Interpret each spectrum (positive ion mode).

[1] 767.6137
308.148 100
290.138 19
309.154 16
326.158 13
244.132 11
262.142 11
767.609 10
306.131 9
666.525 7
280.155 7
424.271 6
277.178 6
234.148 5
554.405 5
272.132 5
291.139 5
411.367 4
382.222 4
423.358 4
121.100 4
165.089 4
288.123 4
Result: No annotation. Retention 9.4 min.

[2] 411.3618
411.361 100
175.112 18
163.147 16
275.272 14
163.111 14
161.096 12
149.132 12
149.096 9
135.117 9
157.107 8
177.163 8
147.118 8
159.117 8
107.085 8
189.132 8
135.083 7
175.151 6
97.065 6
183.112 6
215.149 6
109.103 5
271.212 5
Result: Ion formula C29H47O+; adduct and structure open. Class: Steroids and steroid derivatives. Retention 9.6 min.
Candidates for C29H46O [M+H]+, with the chance of each: CC=C(CCC(C)C1CCC2C3CC=C4CC(=O)CCC4(C)C3CCC12C)C(C)C 19%; Stigmasta-4,6-dien-3-one, CCC(CCC(C)C1CCC2C3C=CC4=CC(=O)CCC4(C)C3CCC12C)C(C)C 15%; CCC(C=CC(C)C1CCC2C3CC=C4CC(=O)CCC4(C)C3CCC12C)C(C)C 3%; other 63%
Peak formulas, by exact mass: 411.361 C29H47O+ precursor; 275.272 C20H35+; 177.163 C13H21+; 175.112 C12H15O+; 163.147 C12H19+; 163.111 C11H15O+; 161.096 C11H13O+; 159.117 C12H15+; 149.132 C11H17+; 149.096 C10H13O+; 107.085 C8H11+; 97.065 C6H9O+

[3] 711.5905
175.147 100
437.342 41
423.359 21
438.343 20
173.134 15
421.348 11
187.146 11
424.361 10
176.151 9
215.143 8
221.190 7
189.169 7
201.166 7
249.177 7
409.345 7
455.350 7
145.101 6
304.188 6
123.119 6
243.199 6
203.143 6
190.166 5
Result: Ion formula C46H79O5+; adduct and structure open. Retention 10.2 min.
Peak formulas, by exact mass: 455.350 C30H47O3+; 437.342 C30H45O2+; 421.348 C30H45O+; 409.345 C29H45O+; 221.190 C15H25O+; 215.143 C15H19O+; 203.143 C14H19O+; 175.147 C13H19+

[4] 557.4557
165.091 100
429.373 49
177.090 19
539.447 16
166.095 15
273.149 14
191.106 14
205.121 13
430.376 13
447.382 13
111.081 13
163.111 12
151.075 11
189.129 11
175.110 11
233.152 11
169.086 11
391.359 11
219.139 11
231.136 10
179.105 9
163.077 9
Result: Ion formula C36H61O4+; adduct and structure open. Retention 9.0 min.
Peak formulas, by exact mass: 539.447 C36H59O3+ loss of H2O; 447.382 C29H51O3+; 429.373 C29H49O2+; 391.359 C26H47O2+; 273.149 C17H21O3+; 219.139 C14H19O2+; 191.106 C12H15O2+; 177.090 C11H13O2+; 169.086 C9H13O3+; 165.091 C10H13O2+; 163.111 C11H15O+; 151.075 C9H11O2+; 111.081 C7H11O+

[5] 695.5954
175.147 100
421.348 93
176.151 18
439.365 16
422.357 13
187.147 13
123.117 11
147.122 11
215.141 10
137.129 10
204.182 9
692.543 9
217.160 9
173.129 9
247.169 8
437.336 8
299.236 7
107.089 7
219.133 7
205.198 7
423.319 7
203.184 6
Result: Ion formula C46H79O4+; adduct and structure open. Retention 10.2 min.
Peak formulas, by exact mass: 421.348 C30H45O+; 299.236 C21H31O+; 247.169 C16H23O2+; 175.147 C13H19+; 123.117 C9H15+

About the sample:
Organism or sample type: Atta texana
Acquired on: maXis
Run details: material: fungus garden; setting: fungus garden layer D; extract: dichloromethane-methanol (2:1); method: C18 reversed phase LC, maXis Q-TOF, ESI positive
Project: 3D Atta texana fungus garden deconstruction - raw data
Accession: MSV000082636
